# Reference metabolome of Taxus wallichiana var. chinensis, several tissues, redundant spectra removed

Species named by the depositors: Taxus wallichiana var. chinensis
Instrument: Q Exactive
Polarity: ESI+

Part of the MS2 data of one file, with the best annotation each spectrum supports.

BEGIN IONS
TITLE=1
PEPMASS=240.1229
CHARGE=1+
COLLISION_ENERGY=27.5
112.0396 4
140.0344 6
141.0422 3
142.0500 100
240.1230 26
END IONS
[M+H]+ of Dihydroisoflavipucine (C12H17NO4); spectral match. Cc1cc2c(c(=O)[nH]1)OC(C(O)CC(C)C)O2 Regioisomers cannot be ruled out by MS2.
Peak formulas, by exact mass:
- m/z 240.1230 C12H18NO4+ (precursor)
- m/z 142.0500 C6H8NO3+ loss of C6H10O
- m/z 140.0344 C6H6NO3+ loss of C6H12O
- m/z 112.0396 C5H6NO2+ loss of C7H12O2

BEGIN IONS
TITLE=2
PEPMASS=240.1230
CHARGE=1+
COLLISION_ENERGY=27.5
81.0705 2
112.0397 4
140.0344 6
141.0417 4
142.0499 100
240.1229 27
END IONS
Level 2: Dihydroisoflavipucine | C12H17NO4 | [M+H]+ | Cc1cc2c(c(=O)[nH]1)OC(C(O)CC(C)C)O2. Belongs to Organoheterocyclic compounds > Pyridines and derivatives.
Peak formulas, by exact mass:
- m/z 240.1229 C12H18NO4+ (precursor)
- m/z 142.0499 C6H8NO3+ loss of C6H10O
- m/z 140.0344 C6H6NO3+ loss of C6H12O
- m/z 112.0397 C5H6NO2+ loss of C7H12O2
- m/z 81.0705 C6H9+ loss of C6H9NO4

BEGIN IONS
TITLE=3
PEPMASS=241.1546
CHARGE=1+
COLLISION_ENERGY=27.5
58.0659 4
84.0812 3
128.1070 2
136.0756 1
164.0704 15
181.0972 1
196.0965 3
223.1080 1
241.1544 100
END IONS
The ion is C12H21N2O3+. (p = 0.99).
Peak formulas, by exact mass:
- m/z 241.1544 C12H21N2O3+ (precursor)
- m/z 196.0965 C10H14NO3+ loss of C2H7N
- m/z 181.0972 C9H13N2O2+ loss of C3H8O
- m/z 164.0704 C9H10NO2+ loss of C3H11NO
- m/z 128.1070 C7H14NO+ loss of C5H7NO2
- m/z 84.0812 C5H10N+ loss of C7H11NO3
- m/z 58.0659 C3H8N+ loss of C9H13NO3

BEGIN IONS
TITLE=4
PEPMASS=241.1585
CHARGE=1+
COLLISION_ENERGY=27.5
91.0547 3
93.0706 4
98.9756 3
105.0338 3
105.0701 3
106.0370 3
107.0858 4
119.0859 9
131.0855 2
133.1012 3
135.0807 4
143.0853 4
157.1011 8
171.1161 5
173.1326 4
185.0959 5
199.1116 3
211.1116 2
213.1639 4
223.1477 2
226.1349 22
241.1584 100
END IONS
The ion is C17H21O+. (p = 0.99).
Peak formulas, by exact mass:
- m/z 241.1584 C17H21O+ (precursor)
- m/z 226.1349 C16H18O+•
- m/z 223.1477 C17H19+ loss of H2O
- m/z 213.1639 C16H21+ loss of CO
- m/z 211.1116 C15H15O+ loss of C2H6
- m/z 199.1116 C14H15O+ loss of C3H6
- m/z 185.0959 C13H13O+ loss of C4H8
- m/z 173.1326 C13H17+ loss of C4H4O
- m/z 171.1161 C13H15+ loss of C4H6O
- m/z 157.1011 C12H13+ loss of C5H8O
- m/z 143.0853 C11H11+ loss of C6H10O
- m/z 135.0807 C9H11O+ loss of C8H10
- m/z 133.1012 C10H13+ loss of C7H8O
- m/z 131.0855 C10H11+ loss of C7H10O
- m/z 119.0859 C9H11+ loss of C8H10O
- m/z 107.0858 C8H11+ loss of C9H10O
- m/z 105.0701 C8H9+ loss of C9H12O
- m/z 105.0338 C7H5O+ loss of C10H16
- m/z 93.0706 C7H9+ loss of C10H12O
- m/z 91.0547 C7H7+ loss of C10H14O

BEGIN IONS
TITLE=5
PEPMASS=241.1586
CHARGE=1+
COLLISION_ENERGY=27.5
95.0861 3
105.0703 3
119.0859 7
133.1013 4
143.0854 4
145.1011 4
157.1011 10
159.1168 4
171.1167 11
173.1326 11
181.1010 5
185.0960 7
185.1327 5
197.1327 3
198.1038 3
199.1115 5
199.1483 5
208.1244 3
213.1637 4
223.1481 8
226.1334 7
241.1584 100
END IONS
The ion is C17H21O+. (p = 1.00).
Peak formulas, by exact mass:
- m/z 241.1584 C17H21O+ (precursor)
- m/z 223.1481 C17H19+ loss of H2O
- m/z 213.1637 C16H21+ loss of CO
- m/z 208.1244 C16H16+•
- m/z 199.1483 C15H19+ loss of C2H2O
- m/z 199.1115 C14H15O+ loss of C3H6
- m/z 198.1038 C14H14O+•
- m/z 197.1327 C15H17+ loss of C2H4O
- m/z 185.1327 C14H17+ loss of C3H4O
- m/z 185.0960 C13H13O+ loss of C4H8
- m/z 181.1010 C14H13+ loss of C3H8O
- m/z 173.1326 C13H17+ loss of C4H4O
- m/z 171.1167 C13H15+ loss of C4H6O
- m/z 159.1168 C12H15+ loss of C5H6O
- m/z 157.1011 C12H13+ loss of C5H8O
- m/z 145.1011 C11H13+ loss of C6H8O
- m/z 143.0854 C11H11+ loss of C6H10O
- m/z 133.1013 C10H13+ loss of C7H8O
- m/z 119.0859 C9H11+ loss of C8H10O
- m/z 105.0703 C8H9+ loss of C9H12O
- m/z 95.0861 C7H11+ loss of C10H10O

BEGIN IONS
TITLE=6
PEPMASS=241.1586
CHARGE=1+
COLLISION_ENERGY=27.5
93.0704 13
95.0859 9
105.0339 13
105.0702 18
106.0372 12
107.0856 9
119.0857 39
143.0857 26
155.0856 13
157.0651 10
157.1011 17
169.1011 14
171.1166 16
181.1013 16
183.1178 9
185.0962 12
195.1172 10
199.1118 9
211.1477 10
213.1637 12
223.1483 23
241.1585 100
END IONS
The ion is C17H21O+. (p = 0.99).
Peak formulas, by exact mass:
- m/z 241.1585 C17H21O+ (precursor)
- m/z 223.1483 C17H19+ loss of H2O
- m/z 213.1637 C16H21+ loss of CO
- m/z 211.1477 C16H19+ loss of CH2O
- m/z 199.1118 C14H15O+ loss of C3H6
- m/z 195.1172 C15H15+ loss of C2H6O
- m/z 185.0962 C13H13O+ loss of C4H8
- m/z 183.1178 C14H15+ loss of C3H6O
- m/z 181.1013 C14H13+ loss of C3H8O
- m/z 171.1166 C13H15+ loss of C4H6O
- m/z 169.1011 C13H13+ loss of C4H8O
- m/z 157.1011 C12H13+ loss of C5H8O
- m/z 157.0651 C11H9O+ loss of C6H12
- m/z 155.0856 C12H11+ loss of C5H10O
- m/z 143.0857 C11H11+ loss of C6H10O
- m/z 119.0857 C9H11+ loss of C8H10O
- m/z 107.0856 C8H11+ loss of C9H10O
- m/z 105.0702 C8H9+ loss of C9H12O
- m/z 105.0339 C7H5O+ loss of C10H16
- m/z 95.0859 C7H11+ loss of C10H10O
- m/z 93.0704 C7H9+ loss of C10H12O

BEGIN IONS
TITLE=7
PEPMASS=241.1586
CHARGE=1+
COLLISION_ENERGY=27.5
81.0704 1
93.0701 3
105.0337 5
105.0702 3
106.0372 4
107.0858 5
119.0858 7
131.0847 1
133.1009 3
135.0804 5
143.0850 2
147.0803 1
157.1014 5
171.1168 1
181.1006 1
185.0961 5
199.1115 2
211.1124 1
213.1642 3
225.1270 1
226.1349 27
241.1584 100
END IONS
The ion is C17H21O+. (p = 0.99).
Peak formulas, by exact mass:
- m/z 241.1584 C17H21O+ (precursor)
- m/z 226.1349 C16H18O+•
- m/z 213.1642 C16H21+ loss of CO
- m/z 211.1124 C15H15O+ loss of C2H6
- m/z 199.1115 C14H15O+ loss of C3H6
- m/z 185.0961 C13H13O+ loss of C4H8
- m/z 181.1006 C14H13+ loss of C3H8O
- m/z 171.1168 C13H15+ loss of C4H6O
- m/z 157.1014 C12H13+ loss of C5H8O
- m/z 147.0803 C10H11O+ loss of C7H10
- m/z 143.0850 C11H11+ loss of C6H10O
- m/z 135.0804 C9H11O+ loss of C8H10
- m/z 133.1009 C10H13+ loss of C7H8O
- m/z 119.0858 C9H11+ loss of C8H10O
- m/z 107.0858 C8H11+ loss of C9H10O
- m/z 105.0702 C8H9+ loss of C9H12O
- m/z 105.0337 C7H5O+ loss of C10H16
- m/z 93.0701 C7H9+ loss of C10H12O

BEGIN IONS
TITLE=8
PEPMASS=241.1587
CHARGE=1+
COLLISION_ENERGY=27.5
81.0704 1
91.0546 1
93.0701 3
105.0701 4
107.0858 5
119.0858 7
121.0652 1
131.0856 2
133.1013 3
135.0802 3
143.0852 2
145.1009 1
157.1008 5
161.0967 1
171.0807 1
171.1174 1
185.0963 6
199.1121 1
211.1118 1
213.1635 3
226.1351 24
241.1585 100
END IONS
The ion is C17H21O+. (p = 0.99).
Peak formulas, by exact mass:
- m/z 241.1585 C17H21O+ (precursor)
- m/z 226.1351 C16H18O+•
- m/z 213.1635 C16H21+ loss of CO
- m/z 211.1118 C15H15O+ loss of C2H6
- m/z 199.1121 C14H15O+ loss of C3H6
- m/z 185.0963 C13H13O+ loss of C4H8
- m/z 171.1174 C13H15+ loss of C4H6O
- m/z 157.1008 C12H13+ loss of C5H8O
- m/z 143.0852 C11H11+ loss of C6H10O
- m/z 135.0802 C9H11O+ loss of C8H10
- m/z 133.1013 C10H13+ loss of C7H8O
- m/z 131.0856 C10H11+ loss of C7H10O
- m/z 121.0652 C8H9O+ loss of C9H12
- m/z 119.0858 C9H11+ loss of C8H10O
- m/z 107.0858 C8H11+ loss of C9H10O
- m/z 105.0701 C8H9+ loss of C9H12O
- m/z 93.0701 C7H9+ loss of C10H12O
- m/z 91.0546 C7H7+ loss of C10H14O
- m/z 81.0704 C6H9+ loss of C11H12O

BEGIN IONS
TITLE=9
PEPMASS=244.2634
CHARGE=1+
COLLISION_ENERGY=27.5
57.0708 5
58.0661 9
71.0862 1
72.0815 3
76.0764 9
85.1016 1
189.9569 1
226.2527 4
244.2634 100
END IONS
C15H34NO+; most likely C15H33NO as [M+H]+. No structure assigned. Likely class: Organonitrogen compounds. (p = 0.94).
Candidates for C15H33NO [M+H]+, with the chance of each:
- 2-[dodecyl(methyl)amino]ethanol, CCCCCCCCCCCCN(C)CCO, p=0.17
- none of these, p=0.83
Peak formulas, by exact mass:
- m/z 244.2634 C15H34NO+ (precursor)
- m/z 226.2527 C15H32N+ loss of H2O
- m/z 85.1016 C6H13+ loss of C9H21NO
- m/z 76.0764 C3H10NO+ loss of C12H24
- m/z 72.0815 C4H10N+ loss of C11H24O
- m/z 71.0862 C5H11+ loss of C10H23NO
- m/z 58.0661 C3H8N+ loss of C12H26O
- m/z 57.0708 C4H9+ loss of C11H25NO

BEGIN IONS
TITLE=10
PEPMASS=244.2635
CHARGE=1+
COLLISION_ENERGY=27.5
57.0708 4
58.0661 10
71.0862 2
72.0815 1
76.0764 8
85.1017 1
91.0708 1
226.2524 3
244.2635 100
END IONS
C15H34NO+; most likely C15H33NO as [M+H]+. No structure assigned. Likely class: Organonitrogen compounds. (p = 0.94).
Candidates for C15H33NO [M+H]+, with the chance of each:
- 2-[dodecyl(methyl)amino]ethanol, CCCCCCCCCCCCN(C)CCO, p=0.17
- none of these, p=0.83
Peak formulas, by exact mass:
- m/z 244.2635 C15H34NO+ (precursor)
- m/z 226.2524 C15H32N+ loss of H2O
- m/z 85.1017 C6H13+ loss of C9H21NO
- m/z 76.0764 C3H10NO+ loss of C12H24
- m/z 72.0815 C4H10N+ loss of C11H24O
- m/z 71.0862 C5H11+ loss of C10H23NO
- m/z 58.0661 C3H8N+ loss of C12H26O
- m/z 57.0708 C4H9+ loss of C11H25NO

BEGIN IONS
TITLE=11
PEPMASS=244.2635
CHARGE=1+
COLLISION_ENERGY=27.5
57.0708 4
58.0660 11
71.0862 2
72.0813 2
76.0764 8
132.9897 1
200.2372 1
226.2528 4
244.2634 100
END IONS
C15H34NO+; most likely C15H33NO as [M+H]+. No structure assigned. Likely class: Organonitrogen compounds. (p = 0.94).
Candidates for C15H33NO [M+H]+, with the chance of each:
- 2-[dodecyl(methyl)amino]ethanol, CCCCCCCCCCCCN(C)CCO, p=0.17
- none of these, p=0.83
Peak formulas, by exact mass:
- m/z 244.2634 C15H34NO+ (precursor)
- m/z 226.2528 C15H32N+ loss of H2O
- m/z 200.2372 C13H30N+ loss of C2H4O
- m/z 76.0764 C3H10NO+ loss of C12H24
- m/z 72.0813 C4H10N+ loss of C11H24O
- m/z 71.0862 C5H11+ loss of C10H23NO
- m/z 58.0660 C3H8N+ loss of C12H26O
- m/z 57.0708 C4H9+ loss of C11H25NO

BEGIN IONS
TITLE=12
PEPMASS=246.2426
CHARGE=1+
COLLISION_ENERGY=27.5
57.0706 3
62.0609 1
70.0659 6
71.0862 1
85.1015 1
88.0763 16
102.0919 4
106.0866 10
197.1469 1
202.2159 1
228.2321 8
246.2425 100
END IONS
The ion is C14H32NO2+. (p = 1.00).
Peak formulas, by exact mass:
- m/z 246.2425 C14H32NO2+ (precursor)
- m/z 228.2321 C14H30NO+ loss of H2O
- m/z 202.2159 C12H28NO+ loss of C2H4O
- m/z 71.0862 C5H11+ loss of C9H21NO2
- m/z 57.0706 C4H9+ loss of C10H23NO2
